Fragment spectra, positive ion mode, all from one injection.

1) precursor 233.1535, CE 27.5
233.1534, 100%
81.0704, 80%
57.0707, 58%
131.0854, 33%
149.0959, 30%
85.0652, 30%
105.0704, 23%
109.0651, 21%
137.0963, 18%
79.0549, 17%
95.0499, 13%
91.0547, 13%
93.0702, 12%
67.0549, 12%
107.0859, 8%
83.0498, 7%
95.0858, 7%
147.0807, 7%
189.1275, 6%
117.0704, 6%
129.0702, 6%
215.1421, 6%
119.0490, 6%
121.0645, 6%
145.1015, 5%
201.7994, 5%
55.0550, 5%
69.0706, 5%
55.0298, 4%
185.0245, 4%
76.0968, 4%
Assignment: Ion formula C15H21O2+; adduct and structure open.
Peaks: 55.0550 = C4H7+ | 57.0707 = C4H9+ | 67.0549 = C5H7+ | 69.0706 = C5H9+ | 79.0549 = C6H7+ | 81.0704 = C6H9+ | 83.0498 = C5H7O+ | 85.0652 = C5H9O+ | 91.0547 = C7H7+ | 93.0702 = C7H9+ | 95.0499 = C6H7O+ | 95.0858 = C7H11+ | 105.0704 = C8H9+ | 107.0859 = C8H11+ | 109.0651 = C7H9O+ | 117.0704 = C9H9+ | 119.0490 = C8H7O+ | 121.0645 = C8H9O+ | 129.0702 = C10H9+ | 131.0854 = C10H11+ | 137.0963 = C9H13O+ (C6H8O lost) | 145.1015 = C11H13+ (C4H8O2 lost) | 147.0807 = C10H11O+ (C5H10O lost) | 149.0959 = C10H13O+ (C5H8O lost) | 189.1275 = C13H17O+ (C2H4O lost) | 233.1534 = precursor

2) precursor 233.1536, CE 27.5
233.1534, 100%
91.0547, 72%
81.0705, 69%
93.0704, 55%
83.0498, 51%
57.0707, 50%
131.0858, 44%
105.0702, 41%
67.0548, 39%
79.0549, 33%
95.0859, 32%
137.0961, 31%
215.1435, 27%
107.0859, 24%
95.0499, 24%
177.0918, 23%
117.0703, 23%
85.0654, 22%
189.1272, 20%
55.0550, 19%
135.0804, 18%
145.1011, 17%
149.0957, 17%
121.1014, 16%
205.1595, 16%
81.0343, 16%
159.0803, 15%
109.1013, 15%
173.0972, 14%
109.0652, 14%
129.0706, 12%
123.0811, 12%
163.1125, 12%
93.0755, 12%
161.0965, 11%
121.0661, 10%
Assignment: Ion formula C15H21O2+; adduct and structure open.
Peaks: 55.0550 = C4H7+ | 57.0707 = C4H9+ | 67.0548 = C5H7+ | 79.0549 = C6H7+ | 81.0343 = C5H5O+ | 81.0705 = C6H9+ | 83.0498 = C5H7O+ | 85.0654 = C5H9O+ | 91.0547 = C7H7+ | 93.0704 = C7H9+ | 95.0499 = C6H7O+ | 95.0859 = C7H11+ | 105.0702 = C8H9+ | 107.0859 = C8H11+ | 109.0652 = C7H9O+ | 109.1013 = C8H13+ | 117.0703 = C9H9+ | 121.1014 = C9H13+ | 123.0811 = C8H11O+ | 129.0706 = C10H9+ | 131.0858 = C10H11+ | 135.0804 = C9H11O+ (C6H10O lost) | 137.0961 = C9H13O+ (C6H8O lost) | 145.1011 = C11H13+ (C4H8O2 lost) | 149.0957 = C10H13O+ (C5H8O lost) | 159.0803 = C11H11O+ (C4H10O lost) | 161.0965 = C11H13O+ (C4H8O lost) | 163.1125 = C11H15O+ (C4H6O lost) | 173.0972 = C12H13O+ (C3H8O lost) | 177.0918 = C11H13O2+ (C4H8 lost) | 189.1272 = C13H17O+ (C2H4O lost) | 205.1595 = C14H21O+ (CO lost) | 215.1435 = C15H19O+ (H2O lost) | 233.1534 = precursor

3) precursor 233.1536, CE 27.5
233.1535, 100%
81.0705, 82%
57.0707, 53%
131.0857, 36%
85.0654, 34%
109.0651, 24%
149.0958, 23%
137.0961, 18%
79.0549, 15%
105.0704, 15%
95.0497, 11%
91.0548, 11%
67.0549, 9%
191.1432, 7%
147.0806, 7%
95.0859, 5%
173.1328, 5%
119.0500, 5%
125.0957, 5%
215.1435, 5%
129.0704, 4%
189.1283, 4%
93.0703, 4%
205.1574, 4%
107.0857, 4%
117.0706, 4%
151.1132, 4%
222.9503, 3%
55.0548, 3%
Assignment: Ion formula C15H21O2+; adduct and structure open.
Peaks: 57.0707 = C4H9+ | 67.0549 = C5H7+ | 79.0549 = C6H7+ | 81.0705 = C6H9+ | 85.0654 = C5H9O+ | 91.0548 = C7H7+ | 93.0703 = C7H9+ | 95.0497 = C6H7O+ | 95.0859 = C7H11+ | 105.0704 = C8H9+ | 107.0857 = C8H11+ | 109.0651 = C7H9O+ | 117.0706 = C9H9+ | 119.0500 = C8H7O+ | 125.0957 = C8H13O+ | 129.0704 = C10H9+ | 131.0857 = C10H11+ | 137.0961 = C9H13O+ (C6H8O lost) | 147.0806 = C10H11O+ (C5H10O lost) | 149.0958 = C10H13O+ (C5H8O lost) | 173.1328 = C13H17+ (C2H4O2 lost) | 189.1283 = C13H17O+ (C2H4O lost) | 191.1432 = C13H19O+ (C2H2O lost) | 215.1435 = C15H19O+ (H2O lost) | 233.1535 = precursor

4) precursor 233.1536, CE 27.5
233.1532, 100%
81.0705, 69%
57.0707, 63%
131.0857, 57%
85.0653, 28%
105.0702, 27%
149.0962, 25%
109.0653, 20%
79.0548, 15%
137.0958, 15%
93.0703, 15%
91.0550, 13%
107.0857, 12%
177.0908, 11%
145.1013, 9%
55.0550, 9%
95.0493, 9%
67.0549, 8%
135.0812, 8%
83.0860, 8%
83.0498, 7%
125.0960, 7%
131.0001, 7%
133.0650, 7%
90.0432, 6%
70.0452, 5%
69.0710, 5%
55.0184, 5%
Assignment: Ion formula C15H21O2+; adduct and structure open.
Peaks: 55.0184 = C3H3O+ | 55.0550 = C4H7+ | 57.0707 = C4H9+ | 67.0549 = C5H7+ | 79.0548 = C6H7+ | 81.0705 = C6H9+ | 83.0498 = C5H7O+ | 83.0860 = C6H11+ | 85.0653 = C5H9O+ | 91.0550 = C7H7+ | 93.0703 = C7H9+ | 95.0493 = C6H7O+ | 105.0702 = C8H9+ | 107.0857 = C8H11+ | 109.0653 = C7H9O+ | 125.0960 = C8H13O+ | 131.0857 = C10H11+ | 133.0650 = C9H9O+ | 135.0812 = C9H11O+ (C6H10O lost) | 137.0958 = C9H13O+ (C6H8O lost) | 145.1013 = C11H13+ (C4H8O2 lost) | 149.0962 = C10H13O+ (C5H8O lost) | 177.0908 = C11H13O2+ (C4H8 lost) | 233.1532 = precursor

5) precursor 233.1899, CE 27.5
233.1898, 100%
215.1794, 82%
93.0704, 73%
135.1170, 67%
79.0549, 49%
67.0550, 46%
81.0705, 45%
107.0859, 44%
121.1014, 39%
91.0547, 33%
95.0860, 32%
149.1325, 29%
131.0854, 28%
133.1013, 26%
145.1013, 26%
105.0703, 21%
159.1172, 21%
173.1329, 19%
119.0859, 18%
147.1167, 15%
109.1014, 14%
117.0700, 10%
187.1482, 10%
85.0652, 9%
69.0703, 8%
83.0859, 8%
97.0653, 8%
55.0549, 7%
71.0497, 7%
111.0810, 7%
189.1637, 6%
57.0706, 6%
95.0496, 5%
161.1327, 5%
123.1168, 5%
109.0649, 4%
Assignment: Ion formula C16H25O+; adduct and structure open.
Peaks: 55.0549 = C4H7+ | 57.0706 = C4H9+ | 67.0550 = C5H7+ | 69.0703 = C5H9+ | 71.0497 = C4H7O+ | 79.0549 = C6H7+ | 81.0705 = C6H9+ | 83.0859 = C6H11+ | 85.0652 = C5H9O+ | 91.0547 = C7H7+ | 93.0704 = C7H9+ | 95.0496 = C6H7O+ | 95.0860 = C7H11+ | 97.0653 = C6H9O+ | 105.0703 = C8H9+ | 107.0859 = C8H11+ | 109.0649 = C7H9O+ | 109.1014 = C8H13+ | 111.0810 = C7H11O+ | 117.0700 = C9H9+ | 119.0859 = C9H11+ | 121.1014 = C9H13+ | 123.1168 = C9H15+ | 131.0854 = C10H11+ | 133.1013 = C10H13+ | 135.1170 = C10H15+ (C6H10O lost) | 145.1013 = C11H13+ (C5H12O lost) | 147.1167 = C11H15+ (C5H10O lost) | 149.1325 = C11H17+ (C5H8O lost) | 159.1172 = C12H15+ (C4H10O lost) | 161.1327 = C12H17+ (C4H8O lost) | 173.1329 = C13H17+ (C3H8O lost) | 187.1482 = C14H19+ (C2H6O lost) | 189.1637 = C14H21+ (C2H4O lost) | 215.1794 = C16H23+ (H2O lost) | 233.1898 = precursor

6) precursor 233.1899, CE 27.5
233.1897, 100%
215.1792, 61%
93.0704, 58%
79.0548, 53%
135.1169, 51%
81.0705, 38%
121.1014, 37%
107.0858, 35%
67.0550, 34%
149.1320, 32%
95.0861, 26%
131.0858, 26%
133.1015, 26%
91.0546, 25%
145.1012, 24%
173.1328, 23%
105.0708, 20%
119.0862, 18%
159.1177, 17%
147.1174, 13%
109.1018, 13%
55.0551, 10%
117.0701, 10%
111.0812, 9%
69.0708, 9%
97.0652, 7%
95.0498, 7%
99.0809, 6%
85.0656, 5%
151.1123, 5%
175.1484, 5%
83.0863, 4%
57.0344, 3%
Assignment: Ion formula C16H25O+; adduct and structure open.
Peaks: 55.0551 = C4H7+ | 57.0344 = C3H5O+ | 67.0550 = C5H7+ | 69.0708 = C5H9+ | 79.0548 = C6H7+ | 81.0705 = C6H9+ | 83.0863 = C6H11+ | 85.0656 = C5H9O+ | 91.0546 = C7H7+ | 93.0704 = C7H9+ | 95.0498 = C6H7O+ | 95.0861 = C7H11+ | 97.0652 = C6H9O+ | 99.0809 = C6H11O+ | 105.0708 = C8H9+ | 107.0858 = C8H11+ | 109.1018 = C8H13+ | 111.0812 = C7H11O+ | 117.0701 = C9H9+ | 119.0862 = C9H11+ | 121.1014 = C9H13+ | 131.0858 = C10H11+ | 133.1015 = C10H13+ | 135.1169 = C10H15+ (C6H10O lost) | 145.1012 = C11H13+ (C5H12O lost) | 147.1174 = C11H15+ (C5H10O lost) | 149.1320 = C11H17+ (C5H8O lost) | 151.1123 = C10H15O+ (C6H10 lost) | 159.1177 = C12H15+ (C4H10O lost) | 173.1328 = C13H17+ (C3H8O lost) | 175.1484 = C13H19+ (C3H6O lost) | 215.1792 = C16H23+ (H2O lost) | 233.1897 = precursor

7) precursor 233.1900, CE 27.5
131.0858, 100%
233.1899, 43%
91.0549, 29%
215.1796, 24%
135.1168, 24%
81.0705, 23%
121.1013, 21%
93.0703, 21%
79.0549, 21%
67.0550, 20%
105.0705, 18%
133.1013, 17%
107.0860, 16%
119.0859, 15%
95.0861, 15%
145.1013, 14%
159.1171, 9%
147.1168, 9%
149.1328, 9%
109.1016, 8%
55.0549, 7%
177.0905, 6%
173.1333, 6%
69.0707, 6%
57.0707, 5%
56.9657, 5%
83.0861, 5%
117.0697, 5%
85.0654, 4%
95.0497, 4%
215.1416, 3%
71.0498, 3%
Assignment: Ion formula C16H25O+; adduct and structure open.
Peaks: 55.0549 = C4H7+ | 57.0707 = C4H9+ | 67.0550 = C5H7+ | 69.0707 = C5H9+ | 79.0549 = C6H7+ | 81.0705 = C6H9+ | 83.0861 = C6H11+ | 85.0654 = C5H9O+ | 91.0549 = C7H7+ | 93.0703 = C7H9+ | 95.0497 = C6H7O+ | 95.0861 = C7H11+ | 105.0705 = C8H9+ | 107.0860 = C8H11+ | 109.1016 = C8H13+ | 117.0697 = C9H9+ | 119.0859 = C9H11+ | 121.1013 = C9H13+ | 131.0858 = C10H11+ | 133.1013 = C10H13+ | 135.1168 = C10H15+ (C6H10O lost) | 145.1013 = C11H13+ (C5H12O lost) | 147.1168 = C11H15+ (C5H10O lost) | 149.1328 = C11H17+ (C5H8O lost) | 159.1171 = C12H15+ (C4H10O lost) | 173.1333 = C13H17+ (C3H8O lost) | 215.1796 = C16H23+ (H2O lost) | 233.1899 = precursor

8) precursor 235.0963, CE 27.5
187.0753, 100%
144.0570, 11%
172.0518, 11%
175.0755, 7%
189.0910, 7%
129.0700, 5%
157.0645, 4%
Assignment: Ion formula C13H15O4+; adduct and structure open.
Peaks: 129.0700 = C10H9+ | 144.0570 = C10H8O+• | 157.0645 = C11H9O+ (C2H6O3 lost) | 172.0518 = C11H8O2+• | 175.0755 = C11H11O2+ (C2H4O2 lost) | 187.0753 = C12H11O2+ (CH4O2 lost) | 189.0910 = C12H13O2+ (CH2O2 lost)

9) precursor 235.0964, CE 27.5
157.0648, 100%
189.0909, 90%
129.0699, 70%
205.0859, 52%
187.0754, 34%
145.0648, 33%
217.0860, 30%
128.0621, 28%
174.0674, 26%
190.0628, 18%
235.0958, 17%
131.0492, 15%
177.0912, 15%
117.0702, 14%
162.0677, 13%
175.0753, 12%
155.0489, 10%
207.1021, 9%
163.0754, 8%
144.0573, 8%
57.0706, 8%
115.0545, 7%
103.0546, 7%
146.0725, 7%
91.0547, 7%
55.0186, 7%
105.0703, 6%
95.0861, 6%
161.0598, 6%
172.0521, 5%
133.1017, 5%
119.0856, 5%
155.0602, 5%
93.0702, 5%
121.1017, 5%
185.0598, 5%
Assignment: Ion formula C13H15O4+; adduct and structure open.
Peaks: 55.0186 = C3H3O+ | 57.0706 = C4H9+ | 91.0547 = C7H7+ | 93.0702 = C7H9+ | 95.0861 = C7H11+ | 103.0546 = C8H7+ | 105.0703 = C8H9+ | 115.0545 = C9H7+ | 117.0702 = C9H9+ | 119.0856 = C9H11+ | 121.1017 = C9H13+ | 128.0621 = C10H8+• | 129.0699 = C10H9+ | 131.0492 = C9H7O+ | 133.1017 = C10H13+ | 145.0648 = C10H9O+ (C3H6O3 lost) | 155.0489 = C11H7O+ (C2H8O3 lost) | 157.0648 = C11H9O+ (C2H6O3 lost) | 161.0598 = C10H9O2+ (C3H6O2 lost) | 162.0677 = C10H10O2+• | 163.0754 = C10H11O2+ (C3H4O2 lost) | 174.0674 = C11H10O2+• | 175.0753 = C11H11O2+ (C2H4O2 lost) | 177.0912 = C11H13O2+ (C2H2O2 lost) | 185.0598 = C12H9O2+ (CH6O2 lost) | 187.0754 = C12H11O2+ (CH4O2 lost) | 189.0909 = C12H13O2+ (CH2O2 lost) | 190.0628 = C11H10O3+• | 205.0859 = C12H13O3+ (CH2O lost) | 207.1021 = C12H15O3+ (CO lost) | 217.0860 = C13H13O3+ (H2O lost) | 235.0958 = precursor

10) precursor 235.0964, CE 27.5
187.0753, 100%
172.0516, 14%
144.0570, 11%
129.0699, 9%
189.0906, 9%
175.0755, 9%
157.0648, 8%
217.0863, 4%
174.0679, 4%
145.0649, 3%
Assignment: Ion formula C13H15O4+; adduct and structure open.
Peaks: 129.0699 = C10H9+ | 144.0570 = C10H8O+• | 157.0648 = C11H9O+ (C2H6O3 lost) | 172.0516 = C11H8O2+• | 175.0755 = C11H11O2+ (C2H4O2 lost) | 187.0753 = C12H11O2+ (CH4O2 lost) | 189.0906 = C12H13O2+ (CH2O2 lost)

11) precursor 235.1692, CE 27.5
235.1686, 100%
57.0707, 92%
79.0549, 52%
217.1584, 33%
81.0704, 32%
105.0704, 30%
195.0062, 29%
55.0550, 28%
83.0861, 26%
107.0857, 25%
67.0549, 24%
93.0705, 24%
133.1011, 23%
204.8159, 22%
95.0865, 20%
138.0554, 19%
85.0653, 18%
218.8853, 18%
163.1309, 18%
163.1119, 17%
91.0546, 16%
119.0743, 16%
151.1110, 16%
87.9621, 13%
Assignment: Ion formula C15H23O2+; adduct and structure open.
Peaks: 55.0550 = C4H7+ | 57.0707 = C4H9+ | 67.0549 = C5H7+ | 79.0549 = C6H7+ | 81.0704 = C6H9+ | 83.0861 = C6H11+ | 85.0653 = C5H9O+ | 91.0546 = C7H7+ | 93.0705 = C7H9+ | 95.0865 = C7H11+ | 105.0704 = C8H9+ | 107.0857 = C8H11+ | 133.1011 = C10H13+ | 151.1110 = C10H15O+ (C5H8O lost) | 163.1119 = C11H15O+ (C4H8O lost) | 217.1584 = C15H21O+ (H2O lost) | 235.1686 = precursor

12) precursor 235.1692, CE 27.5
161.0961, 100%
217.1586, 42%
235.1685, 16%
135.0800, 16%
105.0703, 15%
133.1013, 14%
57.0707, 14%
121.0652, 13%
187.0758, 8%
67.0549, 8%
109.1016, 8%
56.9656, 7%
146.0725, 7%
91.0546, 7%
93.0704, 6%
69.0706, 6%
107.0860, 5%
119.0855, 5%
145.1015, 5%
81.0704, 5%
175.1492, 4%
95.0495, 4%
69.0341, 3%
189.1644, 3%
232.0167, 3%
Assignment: Ion formula C15H23O2+; adduct and structure open.
Peaks: 57.0707 = C4H9+ | 67.0549 = C5H7+ | 69.0706 = C5H9+ | 81.0704 = C6H9+ | 91.0546 = C7H7+ | 93.0704 = C7H9+ | 105.0703 = C8H9+ | 107.0860 = C8H11+ | 109.1016 = C8H13+ | 119.0855 = C9H11+ | 121.0652 = C8H9O+ | 133.1013 = C10H13+ | 135.0800 = C9H11O+ | 145.1015 = C11H13+ (C4H10O2 lost) | 161.0961 = C11H13O+ (C4H10O lost) | 175.1492 = C13H19+ (C2H4O2 lost) | 217.1586 = C15H21O+ (H2O lost) | 235.1685 = precursor

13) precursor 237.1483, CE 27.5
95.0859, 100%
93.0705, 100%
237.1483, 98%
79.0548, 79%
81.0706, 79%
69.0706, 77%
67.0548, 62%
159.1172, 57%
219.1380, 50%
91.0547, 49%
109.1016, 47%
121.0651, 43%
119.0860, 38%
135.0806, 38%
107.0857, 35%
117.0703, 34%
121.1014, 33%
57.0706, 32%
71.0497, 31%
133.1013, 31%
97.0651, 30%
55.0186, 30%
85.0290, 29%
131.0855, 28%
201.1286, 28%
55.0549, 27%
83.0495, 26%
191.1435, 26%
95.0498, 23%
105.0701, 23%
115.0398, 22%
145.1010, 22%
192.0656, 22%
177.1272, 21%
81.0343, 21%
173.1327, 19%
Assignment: Ion formula C14H21O3+; adduct and structure open.
Peaks: 55.0186 = C3H3O+ | 55.0549 = C4H7+ | 57.0706 = C4H9+ | 67.0548 = C5H7+ | 69.0706 = C5H9+ | 71.0497 = C4H7O+ | 79.0548 = C6H7+ | 81.0343 = C5H5O+ | 81.0706 = C6H9+ | 83.0495 = C5H7O+ | 85.0290 = C4H5O2+ | 91.0547 = C7H7+ | 93.0705 = C7H9+ | 95.0498 = C6H7O+ | 95.0859 = C7H11+ | 97.0651 = C6H9O+ | 105.0701 = C8H9+ | 107.0857 = C8H11+ | 109.1016 = C8H13+ | 115.0398 = C5H7O3+ | 117.0703 = C9H9+ | 119.0860 = C9H11+ | 121.0651 = C8H9O+ | 121.1014 = C9H13+ | 131.0855 = C10H11+ | 133.1013 = C10H13+ | 135.0806 = C9H11O+ | 145.1010 = C11H13+ (C3H8O3 lost) | 159.1172 = C12H15+ (C2H6O3 lost) | 173.1327 = C13H17+ (CH2O2 + H2O lost) | 177.1272 = C12H17O+ (C2H4O2 lost) | 191.1435 = C13H19O+ (CH2O2 lost) | 201.1286 = C14H17O+ (2 H2O lost) | 219.1380 = C14H19O2+ (H2O lost) | 237.1483 = precursor

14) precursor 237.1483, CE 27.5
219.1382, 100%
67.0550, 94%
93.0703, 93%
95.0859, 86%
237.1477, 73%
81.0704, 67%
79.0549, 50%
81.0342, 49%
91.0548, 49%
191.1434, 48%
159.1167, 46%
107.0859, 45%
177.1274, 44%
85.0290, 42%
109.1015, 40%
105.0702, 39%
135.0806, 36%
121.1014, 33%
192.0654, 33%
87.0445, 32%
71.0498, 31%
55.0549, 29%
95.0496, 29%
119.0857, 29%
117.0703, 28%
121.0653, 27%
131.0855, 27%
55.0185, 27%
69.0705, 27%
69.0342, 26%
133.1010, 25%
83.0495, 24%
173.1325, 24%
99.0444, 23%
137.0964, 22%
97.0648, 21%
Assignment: Ion formula C14H21O3+; adduct and structure open.
Peaks: 55.0185 = C3H3O+ | 55.0549 = C4H7+ | 67.0550 = C5H7+ | 69.0342 = C4H5O+ | 69.0705 = C5H9+ | 71.0498 = C4H7O+ | 79.0549 = C6H7+ | 81.0342 = C5H5O+ | 81.0704 = C6H9+ | 83.0495 = C5H7O+ | 85.0290 = C4H5O2+ | 87.0445 = C4H7O2+ | 91.0548 = C7H7+ | 93.0703 = C7H9+ | 95.0496 = C6H7O+ | 95.0859 = C7H11+ | 97.0648 = C6H9O+ | 99.0444 = C5H7O2+ | 105.0702 = C8H9+ | 107.0859 = C8H11+ | 109.1015 = C8H13+ | 117.0703 = C9H9+ | 119.0857 = C9H11+ | 121.0653 = C8H9O+ | 121.1014 = C9H13+ | 131.0855 = C10H11+ | 133.1010 = C10H13+ | 135.0806 = C9H11O+ | 137.0964 = C9H13O+ | 159.1167 = C12H15+ (C2H6O3 lost) | 173.1325 = C13H17+ (CH2O2 + H2O lost) | 177.1274 = C12H17O+ (C2H4O2 lost) | 191.1434 = C13H19O+ (CH2O2 lost) | 219.1382 = C14H19O2+ (H2O lost) | 237.1477 = precursor

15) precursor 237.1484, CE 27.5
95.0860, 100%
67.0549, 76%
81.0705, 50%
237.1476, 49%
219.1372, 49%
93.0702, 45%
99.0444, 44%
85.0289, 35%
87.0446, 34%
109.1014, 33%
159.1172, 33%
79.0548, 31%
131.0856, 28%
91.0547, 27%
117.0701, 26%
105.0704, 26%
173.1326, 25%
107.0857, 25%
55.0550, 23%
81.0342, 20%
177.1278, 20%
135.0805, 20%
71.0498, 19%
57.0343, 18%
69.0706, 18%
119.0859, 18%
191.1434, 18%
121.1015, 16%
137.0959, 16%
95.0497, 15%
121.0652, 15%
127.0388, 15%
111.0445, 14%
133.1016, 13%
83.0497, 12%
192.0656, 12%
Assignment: Ion formula C14H21O3+; adduct and structure open.
Peaks: 55.0550 = C4H7+ | 57.0343 = C3H5O+ | 67.0549 = C5H7+ | 69.0706 = C5H9+ | 71.0498 = C4H7O+ | 79.0548 = C6H7+ | 81.0342 = C5H5O+ | 81.0705 = C6H9+ | 83.0497 = C5H7O+ | 85.0289 = C4H5O2+ | 87.0446 = C4H7O2+ | 91.0547 = C7H7+ | 93.0702 = C7H9+ | 95.0497 = C6H7O+ | 95.0860 = C7H11+ | 99.0444 = C5H7O2+ | 105.0704 = C8H9+ | 107.0857 = C8H11+ | 109.1014 = C8H13+ | 111.0445 = C6H7O2+ | 117.0701 = C9H9+ | 119.0859 = C9H11+ | 121.0652 = C8H9O+ | 121.1015 = C9H13+ | 127.0388 = C6H7O3+ | 131.0856 = C10H11+ | 133.1016 = C10H13+ | 135.0805 = C9H11O+ | 137.0959 = C9H13O+ | 159.1172 = C12H15+ (C2H6O3 lost) | 173.1326 = C13H17+ (CH2O2 + H2O lost) | 177.1278 = C12H17O+ (C2H4O2 lost) | 191.1434 = C13H19O+ (CH2O2 lost) | 237.1476 = precursor

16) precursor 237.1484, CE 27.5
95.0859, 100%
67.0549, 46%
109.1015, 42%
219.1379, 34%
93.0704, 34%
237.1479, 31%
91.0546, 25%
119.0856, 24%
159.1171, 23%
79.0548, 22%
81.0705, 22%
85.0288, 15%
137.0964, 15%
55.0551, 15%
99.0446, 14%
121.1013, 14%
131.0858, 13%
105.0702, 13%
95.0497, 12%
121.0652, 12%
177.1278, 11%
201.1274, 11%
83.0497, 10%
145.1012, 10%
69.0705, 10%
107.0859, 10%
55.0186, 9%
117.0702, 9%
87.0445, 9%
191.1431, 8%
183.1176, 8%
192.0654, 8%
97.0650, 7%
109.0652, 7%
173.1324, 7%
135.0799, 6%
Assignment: Ion formula C14H21O3+; adduct and structure open.
Peaks: 55.0186 = C3H3O+ | 55.0551 = C4H7+ | 67.0549 = C5H7+ | 69.0705 = C5H9+ | 79.0548 = C6H7+ | 81.0705 = C6H9+ | 83.0497 = C5H7O+ | 85.0288 = C4H5O2+ | 87.0445 = C4H7O2+ | 91.0546 = C7H7+ | 93.0704 = C7H9+ | 95.0497 = C6H7O+ | 95.0859 = C7H11+ | 97.0650 = C6H9O+ | 99.0446 = C5H7O2+ | 105.0702 = C8H9+ | 107.0859 = C8H11+ | 109.0652 = C7H9O+ | 109.1015 = C8H13+ | 117.0702 = C9H9+ | 119.0856 = C9H11+ | 121.0652 = C8H9O+ | 121.1013 = C9H13+ | 131.0858 = C10H11+ | 135.0799 = C9H11O+ | 137.0964 = C9H13O+ | 145.1012 = C11H13+ (C3H8O3 lost) | 159.1171 = C12H15+ (C2H6O3 lost) | 173.1324 = C13H17+ (CH2O2 + H2O lost) | 177.1278 = C12H17O+ (C2H4O2 lost) | 183.1176 = C14H15+ (3 H2O lost) | 191.1431 = C13H19O+ (CH2O2 lost) | 201.1274 = C14H17O+ (2 H2O lost) | 219.1379 = C14H19O2+ (H2O lost) | 237.1479 = precursor

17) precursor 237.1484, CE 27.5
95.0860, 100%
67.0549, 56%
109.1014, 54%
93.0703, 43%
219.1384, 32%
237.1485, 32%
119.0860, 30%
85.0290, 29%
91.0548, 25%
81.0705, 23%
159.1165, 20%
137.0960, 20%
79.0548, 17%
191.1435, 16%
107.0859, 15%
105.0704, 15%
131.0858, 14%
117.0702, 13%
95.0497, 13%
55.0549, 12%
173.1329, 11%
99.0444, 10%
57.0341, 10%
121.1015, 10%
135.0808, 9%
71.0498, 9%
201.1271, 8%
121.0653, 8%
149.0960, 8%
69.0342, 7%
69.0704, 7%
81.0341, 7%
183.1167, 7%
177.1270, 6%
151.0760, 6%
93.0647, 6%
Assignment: Ion formula C14H21O3+; adduct and structure open.
Peaks: 55.0549 = C4H7+ | 57.0341 = C3H5O+ | 67.0549 = C5H7+ | 69.0342 = C4H5O+ | 69.0704 = C5H9+ | 71.0498 = C4H7O+ | 79.0548 = C6H7+ | 81.0341 = C5H5O+ | 81.0705 = C6H9+ | 85.0290 = C4H5O2+ | 91.0548 = C7H7+ | 93.0703 = C7H9+ | 95.0497 = C6H7O+ | 95.0860 = C7H11+ | 99.0444 = C5H7O2+ | 105.0704 = C8H9+ | 107.0859 = C8H11+ | 109.1014 = C8H13+ | 117.0702 = C9H9+ | 119.0860 = C9H11+ | 121.0653 = C8H9O+ | 121.1015 = C9H13+ | 131.0858 = C10H11+ | 135.0808 = C9H11O+ | 137.0960 = C9H13O+ | 149.0960 = C10H13O+ (C4H8O2 lost) | 151.0760 = C9H11O2+ (C5H10O lost) | 159.1165 = C12H15+ (C2H6O3 lost) | 173.1329 = C13H17+ (CH2O2 + H2O lost) | 177.1270 = C12H17O+ (C2H4O2 lost) | 183.1167 = C14H15+ (3 H2O lost) | 191.1435 = C13H19O+ (CH2O2 lost) | 201.1271 = C14H17O+ (2 H2O lost) | 219.1384 = C14H19O2+ (H2O lost) | 237.1485 = precursor

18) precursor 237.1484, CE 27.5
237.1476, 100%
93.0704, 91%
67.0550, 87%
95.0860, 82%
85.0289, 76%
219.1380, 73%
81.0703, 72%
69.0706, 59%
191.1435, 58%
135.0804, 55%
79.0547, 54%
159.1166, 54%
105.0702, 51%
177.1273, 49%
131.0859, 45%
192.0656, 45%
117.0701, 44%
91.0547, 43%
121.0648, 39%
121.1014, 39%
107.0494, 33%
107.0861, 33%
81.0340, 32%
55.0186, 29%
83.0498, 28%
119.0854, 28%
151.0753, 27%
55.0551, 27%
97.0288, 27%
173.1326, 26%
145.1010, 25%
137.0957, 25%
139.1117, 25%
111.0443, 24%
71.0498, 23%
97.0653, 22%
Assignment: Ion formula C14H21O3+; adduct and structure open.
Peaks: 55.0186 = C3H3O+ | 55.0551 = C4H7+ | 67.0550 = C5H7+ | 69.0706 = C5H9+ | 71.0498 = C4H7O+ | 79.0547 = C6H7+ | 81.0340 = C5H5O+ | 81.0703 = C6H9+ | 83.0498 = C5H7O+ | 85.0289 = C4H5O2+ | 91.0547 = C7H7+ | 93.0704 = C7H9+ | 95.0860 = C7H11+ | 97.0288 = C5H5O2+ | 97.0653 = C6H9O+ | 105.0702 = C8H9+ | 107.0494 = C7H7O+ | 107.0861 = C8H11+ | 111.0443 = C6H7O2+ | 117.0701 = C9H9+ | 119.0854 = C9H11+ | 121.0648 = C8H9O+ | 121.1014 = C9H13+ | 131.0859 = C10H11+ | 135.0804 = C9H11O+ | 137.0957 = C9H13O+ | 139.1117 = C9H15O+ (C5H6O2 lost) | 145.1010 = C11H13+ (C3H8O3 lost) | 151.0753 = C9H11O2+ (C5H10O lost) | 159.1166 = C12H15+ (C2H6O3 lost) | 173.1326 = C13H17+ (CH2O2 + H2O lost) | 177.1273 = C12H17O+ (C2H4O2 lost) | 191.1435 = C13H19O+ (CH2O2 lost) | 219.1380 = C14H19O2+ (H2O lost) | 237.1476 = precursor

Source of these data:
Organism listed for the study: Ginkgo biloba
Instrument: Q Exactive
Project: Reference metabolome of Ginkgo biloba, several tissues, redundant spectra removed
